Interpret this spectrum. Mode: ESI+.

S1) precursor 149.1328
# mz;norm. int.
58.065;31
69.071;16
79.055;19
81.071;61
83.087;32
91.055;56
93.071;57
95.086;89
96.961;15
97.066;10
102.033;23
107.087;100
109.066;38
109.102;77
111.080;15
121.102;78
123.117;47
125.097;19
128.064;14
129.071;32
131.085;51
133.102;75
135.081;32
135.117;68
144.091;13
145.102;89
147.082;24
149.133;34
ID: The ion is C11H17+. Estimated probability 0.99.
Fragment ions: m/z 69.071 C5H9+ (C6H8 lost); m/z 79.055 C6H7+ (C5H10 lost); m/z 81.071 C6H9+ (C5H8 lost); m/z 83.087 C6H11+ (C5H6 lost); m/z 91.055 C7H7+ (C4H10 lost); m/z 93.071 C7H9+ (C4H8 lost); m/z 95.086 C7H11+ (C4H6 lost); m/z 107.087 C8H11+ (C3H6 lost); m/z 109.102 C8H13+ (C3H4 lost); m/z 121.102 C9H13+ (C2H4 lost); m/z 123.117 C9H15+ (C2H2 lost); m/z 133.102 C10H13+ (CH4 lost); m/z 135.117 C10H15+ (CH2 lost); m/z 149.133 C11H17+ precursor
